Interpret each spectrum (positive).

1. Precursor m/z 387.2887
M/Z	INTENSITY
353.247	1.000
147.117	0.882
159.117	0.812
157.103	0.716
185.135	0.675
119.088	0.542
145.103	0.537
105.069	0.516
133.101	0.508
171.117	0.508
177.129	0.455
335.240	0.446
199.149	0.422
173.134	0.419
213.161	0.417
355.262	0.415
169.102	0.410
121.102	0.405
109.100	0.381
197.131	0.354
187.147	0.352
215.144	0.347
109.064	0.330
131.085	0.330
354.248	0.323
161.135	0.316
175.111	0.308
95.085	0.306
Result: The ion is C25H39O3+. Class: Steroids and steroid derivatives. (p = 1.00). Elutes at 2.8 min.
Fragment ions: 95.085: C7H11+; 105.069: C8H9+; 109.064: C7H9O+; 121.102: C9H13+; 131.085: C10H11+; 133.101: C10H13+; 147.117: C11H15+; 159.117: C12H15+; 169.102: C13H13+; 171.117: C13H15+; 173.134: C13H17+; 177.129: C12H17O+; 187.147: C14H19+; 199.149: C15H19+; 215.144: C15H19O+; 335.240: C24H31O+ (loss of CH8O2); 353.247: C24H33O2+ (loss of CH6O); 355.262: C24H35O2+ (loss of CH4O)

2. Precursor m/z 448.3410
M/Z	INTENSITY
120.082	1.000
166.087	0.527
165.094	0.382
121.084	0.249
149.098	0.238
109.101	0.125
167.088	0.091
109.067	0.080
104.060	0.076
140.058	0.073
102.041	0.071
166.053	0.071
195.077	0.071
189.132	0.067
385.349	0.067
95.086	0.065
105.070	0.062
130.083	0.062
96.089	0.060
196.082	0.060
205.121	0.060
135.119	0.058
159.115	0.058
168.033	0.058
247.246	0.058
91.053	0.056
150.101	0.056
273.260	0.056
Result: The ion is C27H46NO4+. Class: Carboxylic acids and derivatives. (p = 1.00). Elutes at 4.6 min.
Fragment ions: 95.086: C7H11+; 105.070: C8H9+; 109.101: C8H13+; 120.082: C8H10N+; 166.087: C9H12NO2+; 205.121: C13H17O2+; 273.260: C20H33+

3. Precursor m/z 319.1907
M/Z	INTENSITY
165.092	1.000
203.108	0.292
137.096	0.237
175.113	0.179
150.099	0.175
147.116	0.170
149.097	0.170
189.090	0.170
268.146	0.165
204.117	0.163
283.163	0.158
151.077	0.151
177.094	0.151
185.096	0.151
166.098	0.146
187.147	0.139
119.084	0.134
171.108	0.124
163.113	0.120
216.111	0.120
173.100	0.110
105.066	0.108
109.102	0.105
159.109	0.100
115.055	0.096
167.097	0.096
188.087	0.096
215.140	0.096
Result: Likely formula C19H26O4 ([M+H]+, ion C19H27O4+). (p = 0.82). Elutes at 2.7 min.
Structure candidates for C19H26O4 [M+H]+, most likely first: CC(=CCC1=C(C)C(=O)C(C)=C(C)C1=O)CCCCCC(=O)O (0.05); CC(=CCCC1(C)CCc2c(C)c(O)c(C)c(C)c2O1)C(=O)O (in silico) (0.04); CC(=O)OCCCCC(C)=CCC1=C(C)C(=O)C(C)=C(C)C1=O (0.04); not listed (0.87)
Fragment ions: 109.102: C8H13+; 115.055: C9H7+; 137.096: C9H13O+; 147.116: C11H15+; 149.097: C10H13O+; 151.077: C9H11O2+; 163.113: C11H15O+; 165.092: C10H13O2+; 175.113: C12H15O+; 185.096: C13H13O+; 187.147: C14H19+; 189.090: C12H13O2+; 203.108: C13H15O2+

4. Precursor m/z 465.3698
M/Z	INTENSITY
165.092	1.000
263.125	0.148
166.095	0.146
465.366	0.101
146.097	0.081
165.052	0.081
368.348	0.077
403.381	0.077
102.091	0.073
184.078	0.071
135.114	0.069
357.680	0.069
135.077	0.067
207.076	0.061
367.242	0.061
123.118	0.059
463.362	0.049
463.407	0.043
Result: The ion is C30H50NaO2+. Class: Prenol lipids. This ion alone may not settle the call. (p = 0.93). Elutes at 6.5 min.
Fragment ions: 123.118: C9H15+; 165.092: C10H13O2+

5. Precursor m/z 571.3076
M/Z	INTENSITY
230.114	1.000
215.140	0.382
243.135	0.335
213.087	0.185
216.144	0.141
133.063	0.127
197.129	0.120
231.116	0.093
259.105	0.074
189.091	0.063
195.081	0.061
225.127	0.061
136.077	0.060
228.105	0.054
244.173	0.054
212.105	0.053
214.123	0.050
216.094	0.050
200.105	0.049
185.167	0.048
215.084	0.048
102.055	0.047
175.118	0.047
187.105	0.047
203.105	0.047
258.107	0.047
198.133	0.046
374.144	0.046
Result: Likely formula C25H42N6O9 ([M+H]+, ion C25H43N6O9+). Class: Polypeptides. (p = 0.93). Elutes at 1.8 min.
Structure candidates for C25H42N6O9 [M+H]+, most likely first: CCC(C)C(NC(=O)C(N)CCC(=O)O)C(=O)NC(C(=O)N1CCCC1C(=O)NC(CC(N)=O)C(=O)O)C(C)C (0.49); not listed (0.51)
Fragment ions: 102.055: C4H8NO2+; 136.077: C8H10NO+; 189.091: C12H13O2+; 195.081: C14H11O+; 197.129: C10H17N2O2+; 214.123: C14H16NO+; 215.084: C17H11+; 215.140: C10H19N2O3+; 225.127: C16H17O+; 230.114: C9H16N3O4+; 374.144: C16H24NO9+

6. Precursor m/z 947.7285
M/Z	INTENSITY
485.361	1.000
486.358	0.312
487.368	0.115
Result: Likely formula C29H50O4 ([2M+Na]+, ion C58H100NaO8+). Class: Prenol lipids. This ion alone may not settle the call. (p = 0.90). Elutes at 5.9 min.
Fragment ions: 487.368: C27H51O7+

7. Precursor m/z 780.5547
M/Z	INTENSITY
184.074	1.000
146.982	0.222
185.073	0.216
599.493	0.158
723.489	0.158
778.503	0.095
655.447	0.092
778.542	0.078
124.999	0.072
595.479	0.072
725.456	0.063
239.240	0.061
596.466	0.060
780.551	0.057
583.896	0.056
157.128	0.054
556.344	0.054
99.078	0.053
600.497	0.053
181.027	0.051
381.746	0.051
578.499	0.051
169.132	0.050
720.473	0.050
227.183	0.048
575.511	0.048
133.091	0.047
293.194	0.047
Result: Likely formula C44H78NO8P ([M+H]+, ion C44H79NO8P+). Class: Glycerophospholipids. (p = 0.90). Elutes at 7.9 min.
Fragment ions: 124.999: C2H6O4P+; 181.027: C5H10O5P+; 184.074: C5H15NO4P+; 556.344: C29H51NO7P+; 780.551: precursor

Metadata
Organism: Mus musculus
Acquired on: impact
Sample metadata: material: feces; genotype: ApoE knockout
Study: ApoE-Knockout Mice Hypoxia Antibiotics
Keywords: Fecal, Mouse, Hypoxia
